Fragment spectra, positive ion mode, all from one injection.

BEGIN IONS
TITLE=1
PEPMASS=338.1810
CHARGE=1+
338.1832 30 C14H28NO8+ (precursor)
320.1690 16 C14H26NO7+ (loss of H2O)
320.1189 5
320.0773 5
306.1539 69 C13H24NO7+ (loss of CH4O)
288.1433 26 C13H22NO6+ (loss of CH6O2)
256.1166 6 C12H18NO5+ (loss of C2H10O3)
204.1217 6 C9H18NO4+ (loss of C5H10O4)
192.1223 12 C8H18NO4+ (loss of C6H10O4)
174.1117 23 C8H16NO3+ (loss of C6H12O5)
160.0962 100 C7H14NO3+ (loss of C7H14O5)
144.1011 9 C7H14NO2+ (loss of C7H14O6)
142.0857 11 C7H12NO2+ (loss of C7H16O6)
130.0858 10 C6H12NO2+
118.0857 29 C5H12NO2+
88.0751 5 C4H10NO+
87.0435 5 C4H7O2+
74.0595 7 C3H8NO+
END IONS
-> Composition C14H28NO8+; not identified further. (p = 0.97). Elutes at 0.9 min.

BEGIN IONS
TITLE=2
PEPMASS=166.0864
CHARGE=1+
166.0853 36 C9H12NO2+ (precursor)
131.0485 5 C9H7O+ (loss of H2O + NH3)
120.0801 100 C8H10N+ (loss of CH2O2)
END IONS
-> Composition C9H12NO2+; not identified further. Class: Carboxylic acids and derivatives. (p = 1.00). Elutes at 1.3 min.

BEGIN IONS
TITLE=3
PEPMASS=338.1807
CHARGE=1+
320.1182 9
320.0751 5
306.1536 100 C13H24NO7+ (loss of CH4O)
288.1432 21 C13H22NO6+ (loss of CH6O2)
274.1271 9 C12H20NO6+ (loss of C2H8O2)
256.1164 8 C12H18NO5+ (loss of C2H10O3)
204.1232 8
174.1113 8 C8H16NO3+ (loss of C6H12O5)
160.0962 72 C7H14NO3+ (loss of C7H14O5)
146.0809 6 C6H12NO3+ (loss of C8H16O5)
144.1012 9 C7H14NO2+ (loss of C7H14O6)
142.0855 10 C7H12NO2+ (loss of C7H16O6)
130.0857 29 C6H12NO2+
128.0699 5 C6H10NO2+
118.0856 30 C5H12NO2+
116.0696 4 C5H10NO2+
98.0596 8 C5H8NO+
74.0596 8 C3H8NO+
END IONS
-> Ion C14H28NO8+, likely [M+H]+ of C14H27NO8; structure open. (p = 0.97). Elutes at 1.3 min.

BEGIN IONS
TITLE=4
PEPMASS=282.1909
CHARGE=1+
282.1916 100 C12H28NO6+ (precursor)
264.1798 10 C12H26NO5+ (loss of H2O)
264.1238 1
264.0822 2
236.1275 1
236.0917 1
132.1013 2 C6H14NO2+ (loss of C6H14O4)
88.0752 26 C4H10NO+ (loss of C8H18O5)
70.0649 1
END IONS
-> Ion C12H28NO6+, likely [M+H]+ of C12H27NO6; structure open. (p = 0.94). Elutes at 1.1 min.
Possible structures for C12H27NO6 [M+H]+ (probability): OCCNCCOCCOCCOCCOCCO (0.34) | OCCOCCOCCOCCN(CCO)CCO (0.09) | other (0.57)

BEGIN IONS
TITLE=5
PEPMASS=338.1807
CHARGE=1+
320.1159 8
306.1537 100 C13H24NO7+ (loss of CH4O)
292.1214 3
288.1433 19 C13H22NO6+ (loss of CH6O2)
274.1285 8
256.1169 7 C12H18NO5+ (loss of C2H10O3)
204.1226 10 C9H18NO4+ (loss of C5H10O4)
195.0642 4
172.0963 7 C8H14NO3+ (loss of C6H14O5)
160.0964 11 C7H14NO3+ (loss of C7H14O5)
148.0967 4
146.0806 24 C6H12NO3+ (loss of C8H16O5)
142.0856 3
130.0858 39 C6H12NO2+
128.0702 5 C6H10NO2+
104.0702 6 C4H10NO2+
87.0435 4 C4H7O2+
84.0438 5 C4H6NO+
END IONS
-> Ion C14H28NO8+, likely [M+H]+ of C14H27NO8; structure open. Class: Organooxygen compounds. (p = 0.96). Elutes at 1.8 min.

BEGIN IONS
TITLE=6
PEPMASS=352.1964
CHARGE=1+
334.1295 5
334.0890 4
320.1694 46 C14H26NO7+ (loss of CH4O)
302.1598 3
288.1447 5
186.1123 4
174.1119 16 C8H16NO3+ (loss of C7H14O5)
160.0963 100 C7H14NO3+ (loss of C8H16O5)
144.1013 5 C7H14NO2+
142.0858 8 C7H12NO2+
132.1014 5 C6H14NO2+
118.0858 25 C5H12NO2+
98.0596 3
88.0752 11 C4H10NO+
74.0596 6 C3H8NO+
END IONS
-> Ion C15H30NO8+, likely [M+H]+ of C15H29NO8; structure open. (p = 0.96). Elutes at 2.1 min.

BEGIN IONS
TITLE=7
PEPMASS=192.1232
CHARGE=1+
192.1228 100 C8H18NO4+ (precursor)
164.1073 2
164.0692 3
160.0963 35 C7H14NO3+ (loss of CH4O)
143.0697 23 C7H11O3+ (loss of CH7NO)
142.0856 7 C7H12NO2+ (loss of CH6O2)
118.0858 52 C5H12NO2+ (loss of C3H6O2)
116.0701 2
113.0592 14 C6H9O2+ (loss of C2H9NO2)
112.0753 2
104.0701 4 C4H10NO2+ (loss of C4H8O2)
100.0752 2
99.0435 61 C5H7O2+ (loss of C3H11NO2)
98.0600 3 C5H8NO+ (loss of C3H10O3)
97.0642 8 C6H9O+ (loss of C2H9NO3)
85.0643 3 C5H9O+ (loss of C3H9NO3)
74.0596 13 C3H8NO+ (loss of C5H10O3)
71.0488 3 C4H7O+ (loss of C4H11NO3)
END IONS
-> Composition C8H18NO4+; not identified further. (p = 1.00). Elutes at 0.9 min.

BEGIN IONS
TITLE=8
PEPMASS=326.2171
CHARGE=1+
326.2166 100 C14H32NO7+ (precursor)
308.1134 1
280.0813 1
264.1797 3 C12H26NO5+ (loss of C2H6O2)
238.1150 2
237.1107 1
220.1537 12 C10H22NO4+ (loss of C4H10O3)
210.1198 1
176.1275 16 C8H18NO3+ (loss of C6H14O4)
132.1014 6 C6H14NO2+ (loss of C8H18O5)
114.0907 1 C6H12NO+
70.0646 1
END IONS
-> Ion C14H32NO7+, likely [M+H]+ of C14H31NO7; structure open. (p = 0.96). Elutes at 1.5 min.
Possible structures for C14H31NO7 [M+H]+ (probability): OCCOCCOCCNCCOCCOCCOCCO (0.41) | OCCOCCOCCN(CCOCCO)CCOCCO (0.21) | 2-[bis[2-[2-(2-hydroxyethoxy)ethoxy]ethyl]amino]ethanol, OCCOCCOCCN(CCO)CCOCCOCCO (0.12) | OCCOCCNCCOCCOCCOCCOCCO (0.04) | OCCOCCOCCOCCN(CCO)CCOCCO (0.04) | other (0.18)

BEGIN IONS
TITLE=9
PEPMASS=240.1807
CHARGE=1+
222.0745 4
195.1221 100 C8H19O5+ (loss of C2H7N)
177.1111 7 C8H17O4+ (loss of C2H9NO)
151.0958 7 C6H15O4+ (loss of C4H11NO)
133.0854 28
107.0698 5 C4H11O3+ (loss of C6H15NO2)
89.0592 22 C4H9O2+ (loss of C6H17NO3)
END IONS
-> Ion C10H26NO5+, likely [M+NH4]+ of C10H22O5; structure open. Class: Organooxygen compounds. (p = 0.94). Elutes at 1.5 min.
Possible structures for C10H22O5 [M+NH4]+ (probability): 3,6,9,12-Tetraoxatetradecan-1-ol, CCOCCOCCOCCOCCO (0.43) | other (0.57)

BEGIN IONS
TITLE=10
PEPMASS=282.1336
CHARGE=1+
282.1337 100 C14H20NO5+ (precursor)
264.1208 2
264.0843 2
263.9503 1
240.1221 4 C12H18NO4+ (loss of C2H2O)
237.1340 1
236.1275 22 C13H18NO3+ (loss of CH2O2)
236.0965 1
224.0910 11 C11H14NO4+ (loss of C3H6O)
222.1112 2 C12H16NO3+ (loss of C2H4O2)
218.1172 1 C13H16NO2+ (loss of CH2O2 + H2O)
209.1158 1 C12H17O3+ (loss of C2H3NO2)
194.1168 4 C11H16NO2+ (loss of C3H4O3)
191.1058 4 C12H15O2+ (loss of C2H5NO3)
178.0858 3 C10H12NO2+ (loss of C4H8O3)
151.0749 4 C9H11O2+ (loss of C5H9NO3)
149.0958 3 C10H13O+ (loss of C4H7NO4)
74.0233 1 C2H4NO2+
END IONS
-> Ion C14H20NO5+, likely [M+H]+ of C14H19NO5; structure open. (p = 0.93). Elutes at 1.7 min.
Possible structures for C14H19NO5 [M+H]+ (probability): CC(=O)C=CC=C(C)C1CNC(C(=O)O)C1CC(=O)O (in silico) (0.22) | other (0.78)

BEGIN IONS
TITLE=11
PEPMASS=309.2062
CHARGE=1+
309.2068 12 C18H29O4+ (precursor)
292.0804 9
291.1941 14 C18H27O3+ (loss of H2O)
291.1325 22
291.0971 33
263.1021 11
253.1429 100 C14H21O4+ (loss of C4H8)
235.1315 10 C14H19O3+ (loss of C4H10O)
221.1166 89 C13H17O3+ (loss of C5H12O)
193.1217 18 C12H17O2+ (loss of C6H12O2)
193.0715 82
179.1055 8 C11H15O2+ (loss of C7H14O2)
175.1114 7 C12H15O+ (loss of C6H14O3)
165.0547 8 C9H9O3+ (loss of C9H20O)
161.0954 7 C11H13O+ (loss of C7H16O3)
161.0457 22
115.0385 30 C5H7O3+ (loss of C13H22O)
85.0280 12 C4H5O2+
END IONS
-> Composition C18H29O4+; not identified further. (p = 0.94). Elutes at 1.4 min.

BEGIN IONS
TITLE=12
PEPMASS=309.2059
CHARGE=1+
309.2067 14 C18H29O4+ (precursor)
292.0807 9
291.1944 10 C18H27O3+ (loss of H2O)
291.1330 17
291.0974 32
277.1462 8
263.1040 12
253.1427 100 C14H21O4+ (loss of C4H8)
235.1317 10 C14H19O3+ (loss of C4H10O)
221.1165 90 C13H17O3+ (loss of C5H12O)
203.1059 9
193.1214 14 C12H17O2+ (loss of C6H12O2)
193.0714 65
179.1056 8 C11H15O2+ (loss of C7H14O2)
175.1113 8 C12H15O+ (loss of C6H14O3)
161.0453 18
115.0384 31 C5H7O3+ (loss of C13H22O)
85.0280 10 C4H5O2+
END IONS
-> Composition C18H29O4+; not identified further. (p = 0.94). Elutes at 1.4 min.

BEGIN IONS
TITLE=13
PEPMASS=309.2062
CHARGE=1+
292.1162 8
292.0810 6
291.1945 10 C18H27O3+ (loss of H2O)
291.1312 23
291.0975 32
277.1783 6 C17H25O3+ (loss of CH4O)
265.1175 5
263.1017 14
253.1425 100 C14H21O4+ (loss of C4H8)
235.1312 9 C14H19O3+ (loss of C4H10O)
221.1163 98 C13H17O3+ (loss of C5H12O)
203.1064 8
193.1213 14 C12H17O2+ (loss of C6H12O2)
179.1064 9 C11H15O2+ (loss of C7H14O2)
175.1107 6 C12H15O+ (loss of C6H14O3)
165.0543 7 C9H9O3+ (loss of C9H20O)
115.0385 31 C5H7O3+ (loss of C13H22O)
85.0279 12 C4H5O2+
END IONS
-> Composition C18H29O4+; not identified further. (p = 0.94). Elutes at 1.6 min.

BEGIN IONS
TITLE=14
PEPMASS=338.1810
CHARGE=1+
320.1185 13
320.0771 11
306.1538 100 C13H24NO7+ (loss of CH4O)
294.1692 8
293.1106 5
292.1210 5
292.0817 6
288.1441 18
274.1277 14 C12H20NO6+ (loss of C2H8O2)
256.1161 8 C12H18NO5+ (loss of C2H10O3)
204.1221 8 C9H18NO4+ (loss of C5H10O4)
160.0963 37 C7H14NO3+ (loss of C7H14O5)
146.0803 7 C6H12NO3+ (loss of C8H16O5)
144.1014 14 C7H14NO2+ (loss of C7H14O6)
142.0854 5 C7H12NO2+ (loss of C7H16O6)
130.0855 13 C6H12NO2+
118.0857 11 C5H12NO2+
116.0700 6 C5H10NO2+
END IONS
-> Ion C14H28NO8+, likely [M+H]+ of C14H27NO8; structure open. (p = 0.97). Elutes at 1.4 min.

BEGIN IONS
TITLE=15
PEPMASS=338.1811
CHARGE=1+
338.1780 34 C14H28NO8+ (precursor)
320.1701 12
320.0750 4
306.1534 45 C13H24NO7+ (loss of CH4O)
288.1422 8 C13H22NO6+ (loss of CH6O2)
270.1329 3
204.1224 3
174.1121 5 C8H16NO3+ (loss of C6H12O5)
160.0961 100 C7H14NO3+ (loss of C7H14O5)
144.1014 5 C7H14NO2+ (loss of C7H14O6)
142.0857 9 C7H12NO2+ (loss of C7H16O6)
130.0857 10 C6H12NO2+
118.0856 41 C5H12NO2+
102.0543 5 C4H8NO2+
98.0593 8 C5H8NO+
88.0750 4
74.0595 10 C3H8NO+
END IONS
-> Composition C14H28NO8+; not identified further. (p = 0.97). Elutes at 1.1 min.

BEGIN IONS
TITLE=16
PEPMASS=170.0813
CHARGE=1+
170.0818 100 C8H12NO3+ (precursor)
156.0651 7 C7H10NO3+ (loss of CH2)
152.0699 10 C8H10NO2+ (loss of H2O)
142.0866 3 C7H12NO2+ (loss of CO)
140.0710 2 C7H10NO2+ (loss of CH2O)
138.0906 10
138.0544 28 C7H8NO2+ (loss of CH4O)
128.0700 44 C6H10NO2+ (loss of C2H2O)
126.0553 2 C6H8NO2+ (loss of C2H4O)
124.0748 4 C7H10NO+ (loss of CH2O2)
111.0434 15 C6H7O2+ (loss of C2H5NO)
110.0967 2
110.0712 3
110.0595 14 C6H8NO+ (loss of C2H4O2)
100.0761 2 C5H10NO+ (loss of C3H2O2)
98.0600 2 C5H8NO+ (loss of C3H4O2)
83.0485 3 C5H7O+ (loss of C3H5NO2)
82.0647 5 C5H8N+ (loss of C3H4O3)
END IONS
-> Composition C8H12NO3+; not identified further. (p = 1.00). Elutes at 1.3 min.

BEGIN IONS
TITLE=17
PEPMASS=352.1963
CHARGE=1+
352.2006 19
335.1203 4
334.1313 9
334.0905 10
320.1698 42 C14H26NO7+ (loss of CH4O)
306.0939 7
174.1120 100 C8H16NO3+ (loss of C7H14O5)
160.0965 13 C7H14NO3+ (loss of C8H16O5)
156.1015 7 C8H14NO2+ (loss of C7H16O6)
144.1013 5 C7H14NO2+
142.0859 11 C7H12NO2+
132.1014 15 C6H14NO2+
118.0858 38 C5H12NO2+
112.0752 13 C6H10NO+
100.0756 4
98.0595 8 C5H8NO+
88.0752 8 C4H10NO+
74.0597 8 C3H8NO+
END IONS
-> Ion C15H30NO8+, likely [M+H]+ of C15H29NO8; structure open. Class: Organooxygen compounds. (p = 0.94). Elutes at 1.7 min.

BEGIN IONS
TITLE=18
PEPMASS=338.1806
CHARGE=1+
321.1088 5
320.1179 11
306.1537 100 C13H24NO7+ (loss of CH4O)
292.0789 4
288.1432 23 C13H22NO6+ (loss of CH6O2)
274.1277 9 C12H20NO6+ (loss of C2H8O2)
256.1174 6 C12H18NO5+ (loss of C2H10O3)
204.1223 10 C9H18NO4+ (loss of C5H10O4)
172.0963 7 C8H14NO3+ (loss of C6H14O5)
160.0963 15 C7H14NO3+ (loss of C7H14O5)
148.0961 4 C6H14NO3+ (loss of C8H14O5)
146.0807 21 C6H12NO3+ (loss of C8H16O5)
144.1013 7 C7H14NO2+ (loss of C7H14O6)
142.0853 5 C7H12NO2+ (loss of C7H16O6)
130.0857 39 C6H12NO2+
104.0702 5 C4H10NO2+
87.0436 5 C4H7O2+
84.0438 5 C4H6NO+
END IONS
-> Ion C14H28NO8+, likely [M+H]+ of C14H27NO8; structure open. (p = 0.96). Elutes at 1.8 min.

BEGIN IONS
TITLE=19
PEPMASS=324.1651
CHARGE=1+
324.1644 32 C13H26NO8+ (precursor)
292.1383 100 C12H22NO7+ (loss of CH4O)
274.1277 14 C12H20NO6+ (loss of CH6O2)
260.1122 17 C11H18NO6+ (loss of C2H8O2)
256.1172 5 C12H18NO5+ (loss of CH8O3)
242.1016 6 C11H16NO5+ (loss of C2H10O3)
224.0907 4 C11H14NO4+ (loss of C2H12O4)
190.1070 5 C8H16NO4+ (loss of C5H10O4)
181.0491 3
158.0807 5 C7H12NO3+ (loss of C6H14O5)
148.0963 4
146.0807 6 C6H12NO3+ (loss of C7H14O5)
131.0698 4 C6H11O3+ (loss of C7H15NO5)
130.0858 48 C6H12NO2+ (loss of C7H14O6)
87.0436 4 C4H7O2+
74.0597 3
END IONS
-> Ion C13H26NO8+, likely [M+H]+ of C13H25NO8; structure open. (p = 0.97). Elutes at 1.1 min.

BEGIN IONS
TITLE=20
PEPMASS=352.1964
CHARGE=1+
335.1228 5
334.1340 9
334.0881 9
320.1693 40 C14H26NO7+ (loss of CH4O)
306.0931 7
174.1118 100 C8H16NO3+ (loss of C7H14O5)
160.0961 19 C7H14NO3+ (loss of C8H16O5)
156.1014 11 C8H14NO2+ (loss of C7H16O6)
142.0859 13 C7H12NO2+
132.1013 26 C6H14NO2+
130.0864 4 C6H12NO2+
128.1067 5 C7H14NO+
118.0856 70 C5H12NO2+
114.0915 4 C6H12NO+
112.0751 24 C6H10NO+
98.0594 9 C5H8NO+
88.0753 12 C4H10NO+
74.0595 15 C3H8NO+
END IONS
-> Ion C15H30NO8+, likely [M+H]+ of C15H29NO8; structure open. (p = 0.94). Elutes at 1.8 min.

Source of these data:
Source given for the study: environmental samples
Acquired on: LTQ Orbitrap Elite
Study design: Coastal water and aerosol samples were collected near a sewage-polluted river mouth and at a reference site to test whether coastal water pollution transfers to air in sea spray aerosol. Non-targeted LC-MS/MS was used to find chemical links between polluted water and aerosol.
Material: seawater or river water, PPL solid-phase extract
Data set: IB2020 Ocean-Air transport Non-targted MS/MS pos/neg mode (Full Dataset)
